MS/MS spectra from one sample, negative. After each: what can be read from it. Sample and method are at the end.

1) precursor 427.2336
57.034 10
59.014 999 C2H3O2-
60.017 10
71.014 83 C3H3O2-
73.030 49 C3H5O2-
83.014 16
85.029 33
87.009 13
89.024 26
99.009 21
101.024 42 C4H5O3-
113.025 23
134.038 17
135.045 16
135.118 11
161.046 13
161.098 15
163.113 43 C11H15O-
179.108 72 C11H15O2-
181.051 11
181.123 91 C11H17O2-
187.077 14
187.113 15
189.129 15
190.100 19
205.124 24
223.098 41 C12H15O4-
231.103 16
395.042 22
Interpretation: C22H35O8-; most likely C22H36O8 as [M-H]-. No structure assigned. Estimated probability 0.92. Energy setting: 27.5.

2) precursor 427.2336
57.034 10
59.014 999 C2H3O2-
60.017 10
71.014 83 C3H3O2-
73.030 49 C3H5O2-
83.014 16
85.029 33
87.009 13
89.024 26
99.009 21
101.024 42 C4H5O3-
113.025 23
134.038 17
135.045 16
135.118 11
161.046 13
161.098 15
163.113 43 C11H15O-
179.108 72 C11H15O2-
181.051 11
181.123 91 C11H17O2-
187.077 14
187.113 15
189.129 15
190.100 19
205.124 24
223.098 41 C12H15O4-
231.103 16
395.042 22
Interpretation: C22H35O8-; most likely C22H36O8 as [M-H]-. No structure assigned. Estimated probability 0.92. Energy setting: 27.5.

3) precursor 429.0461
105.034 51 C7H5O-
123.045 46
124.017 112 C6H4O3-•
133.029 55 C8H5O2-
145.029 38
149.024 38
161.024 34
167.035 116 C8H7O4-
177.019 182 C9H5O4-
181.050 62
189.019 70
201.019 64
209.045 36
211.040 29
217.014 219
235.040 45
237.056 48 C15H9O3-
239.034 54
253.050 126
263.035 39
267.030 33
279.029 39
281.045 191
295.061 40
307.024 57
308.032 89
309.040 171
325.034 52
335.020 135
339.050 37
353.030 187
357.062 211 C18H13O8-
367.047 68 C19H11O8-
385.056 999 C19H13O9-
386.060 103
429.046 191 precursor
Interpretation: C20H13O11-; most likely C20H14O11 as [M-H]-. No structure assigned. Estimated probability 0.98. Energy setting: 27.5.

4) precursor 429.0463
59.014 62 C2H3O2-
71.014 89 C3H3O2-
78.959 62
87.009 360 C3H3O3-
105.035 73 C7H5O-
115.003 111 C4H3O4-
124.017 164 C6H4O3-•
133.015 149 C4H5O5-
133.029 131 C8H5O2-
135.045 71 C8H7O2-
147.009 67
149.024 59 C8H5O3-
167.035 160 C8H7O4-
177.019 285 C9H5O4-
181.051 75
189.019 122
201.019 83
209.061 64 C14H9O2-
217.014 227
235.040 107
237.055 81
239.034 101
253.050 197
261.005 56
281.045 251
307.025 56
308.032 114
309.040 191 C17H9O6-
325.037 68 C17H9O7-
335.019 176
353.030 251
357.061 261
367.046 97
385.057 999 C19H13O9-
386.059 118
429.046 568 precursor
Interpretation: C20H13O11-; most likely C20H14O11 as [M-H]-. No structure assigned. Estimated probability 0.97. Energy setting: 27.5.

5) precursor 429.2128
57.035 12
59.014 999 C2H3O2-
61.988 12
71.014 119 C3H3O2-
73.030 45 C3H5O2-
85.029 51 C4H5O2-
89.025 20
99.009 13
101.024 61 C4H5O3-
113.025 35
115.004 11
120.997 11
133.014 11
133.030 10
135.046 12
159.030 13
161.046 27
205.160 14
223.170 187 C14H23O2-
223.191 12
224.174 14
249.151 14
267.160 266 C15H23O4-
268.165 29
385.058 15
Interpretation: C21H33O9-; most likely C21H34O9 as [M-H]-. No structure assigned. Likely class: Prenol lipids. Estimated probability 0.98. Energy setting: 27.5.

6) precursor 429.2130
59.014 999 C2H3O2-
60.017 10
71.014 45 C3H3O2-
73.030 18
85.030 11
89.025 20
101.025 14
113.025 12
225.150 15
275.092 12
429.207 17
Interpretation: The ion is C21H33O9-. Estimated probability 1.00. Energy setting: 27.5.

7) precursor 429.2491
59.014 999 C2H3O2-
60.017 10
71.014 53 C3H3O2-
85.030 17
89.025 16
101.024 24
285.208 11
429.253 76 precursor
Interpretation: The ion is C22H37O8-. Estimated probability 0.97. Energy setting: 27.5.

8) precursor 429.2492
59.014 999 C2H3O2-
60.017 13
71.014 39
73.030 10
85.030 19
101.024 22
113.025 15
161.046 28
369.228 38
Interpretation: The ion is C22H37O8-. Estimated probability 0.97. Energy setting: 27.5.

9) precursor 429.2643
79.019 9
99.925 13
100.934 26
111.045 36 C6H7O2-
115.921 235
116.921 10
116.929 16
123.045 19
151.040 73 C8H7O3-
172.955 13
179.034 17
180.043 41
193.087 18
203.072 44 C12H11O3-
207.066 60 C11H11O4-
208.074 32
221.082 870 C12H13O4-
222.089 233
223.093 19
233.081 49 C13H13O4-
235.097 54 C13H15O4-
247.098 9
360.194 12
429.264 999 precursor
Interpretation: C26H37O5-; most likely C26H38O5 as [M-H]-. No structure assigned. Estimated probability 0.97. Energy setting: 27.5.
Candidates for C26H38O5 [M-H]-, with the chance of each: C=C(C)C1CCC(C)(O)C1CC1=C(O)C(C)(CC=C(C)C)C(=O)C(C(=O)C(C)C)=C1O: 0.18 | CC(C)=CCC1(C)C(=O)C(C(=O)C(C)C)=C(O)C2=C1OC(C)(C)C1CCC(C)(O)C1C2: 0.12 | C=C(C)C1CCC(C)(O)C(C2=C(O)C(C)(CC=C(C)C)C(=O)C(C(=O)C(C)C)=C2O)C1: 0.08 | C=C(C)C1CC(CC2=C(O)C(C)(CC=C(C)C)C(=O)C(C(=O)C(C)C)=C2O)C(C)(O)C1: 0.04 | other: 0.58

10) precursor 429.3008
69.981 20
355.262 27
373.275 726 C24H37O3-
374.279 82
429.301 999 precursor
Interpretation: The ion is C27H41O4-. Estimated probability 0.97. Energy setting: 27.5.

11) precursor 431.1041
59.014 31
60.993 146 CHO3-
71.010 10
71.014 52 C3H3O2-
88.988 999 C2HO4-
89.024 210 C3H5O3-
115.003 63 C4H3O4-
133.014 126 C4H5O5-
135.045 48 C8H7O2-
179.035 39
179.056 13
191.056 46 C7H11O6-
330.952 10
341.109 46 C12H21O11-
343.081 18
382.740 12
387.067 12
Interpretation: Precursor ion composition C14H23O15-; no structure assigned. Energy setting: 27.5.

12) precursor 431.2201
59.014 15
78.959 701 O3P-
96.970 57 H2O4P-
133.030 10
135.045 27
150.980 21
152.996 999 C3H6O5P-
153.999 17
161.024 23
171.006 29
277.216 10
431.218 103 precursor
Interpretation: [M-H]- of LPA 18:3, C21H37O7P. Estimated probability 0.97. Energy setting: 27.5.

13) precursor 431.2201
78.959 523 O3P-
96.970 65 H2O4P-
135.046 12
150.981 17
152.996 999 C3H6O5P-
153.999 18
171.006 44 C3H8O6P-
431.218 49 precursor
Interpretation: [M-H]- of LPA 18:3, C21H37O7P. Estimated probability 0.97. Energy setting: 27.5.

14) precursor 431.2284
59.014 999 C2H3O2-
60.017 12
71.014 92 C3H3O2-
73.029 35
83.014 14
85.030 26
89.025 61 C3H5O3-
101.024 49 C4H5O3-
113.025 29
119.035 28
137.025 16
195.030 14
209.118 11
389.185 11
Interpretation: The ion is C21H35O9-. Estimated probability 1.00. Energy setting: 27.5.

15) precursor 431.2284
59.014 999 C2H3O2-
60.017 12
71.014 55 C3H3O2-
73.030 17 C3H5O2-
85.029 21 C4H5O2-
89.024 26 C3H5O3-
99.045 60 C5H7O2-
101.024 38 C4H5O3-
113.024 21 C5H5O3-
119.035 13
161.046 36 C6H9O5-
371.206 35
431.226 45 precursor
Interpretation: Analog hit: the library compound | CC(=O)C=CC1C(C)CC(OC2OC(CO)C(O)C(O)C2O)CC1(C)C | [M+HCOO]- | delta +14.0157 | +CH2. 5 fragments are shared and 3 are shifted. So [M+HCOO]- of C20H34O7. Probably one more CH2 (methylated form or homolog); the site is not known. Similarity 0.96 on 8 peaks. Energy setting: 27.5.

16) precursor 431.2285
55.019 16
57.034 16
59.014 999 C2H3O2-
71.014 215 C3H3O2-
73.029 71 C3H5O2-
83.014 31
85.029 105 C4H5O2-
87.009 15
89.024 44 C3H5O3-
95.014 20
99.009 18
101.024 154 C4H5O3-
113.024 105 C5H5O3-
119.035 14
133.015 14
137.025 14
143.035 14
147.118 17
159.030 15
161.025 11
161.045 85 C6H9O5-
227.166 10
255.031 16
267.068 10
269.047 17
283.060 11
285.041 10
311.056 28
343.082 49
371.208 26
389.218 237 C19H33O8-
390.221 21
431.233 17 precursor
Interpretation: The ion is C21H35O9-. Estimated probability 1.00. Energy setting: 27.5.

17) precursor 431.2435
107.050 8
121.030 14
132.022 10
133.029 221 C8H5O2-
134.038 143 C8H6O2-•
135.045 512 C8H7O2-
136.049 23
137.024 99 C7H5O3-
139.040 29 C7H7O3-
150.032 9
161.024 431 C9H5O3-
162.027 21
178.027 25
179.035 205 C9H7O4-
431.244 999 precursor
Interpretation: C25H35O6-; most likely C25H36O6 as [M-H]-. No structure assigned. Estimated probability 0.88. Energy setting: 27.5.

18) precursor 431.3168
57.034 21 C3H5O-
59.014 115 C2H3O2-
84.022 154
118.034 18
135.045 33 C8H7O2-
159.063 19
161.024 30 C9H5O3-
212.939 18
329.286 39 C23H37O-
369.316 91
370.321 21
387.328 184 C26H43O2-
388.329 24
413.303 48
431.316 999 precursor
Interpretation: The ion is C27H43O4-. Estimated probability 0.99. Energy setting: 27.5.

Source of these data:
Study organism: Adiantum capillus-veneris
Acquired on: Q Exactive
Study: Reference metabolome of Adiantum capillus-veneris, several tissues, redundant spectra removed
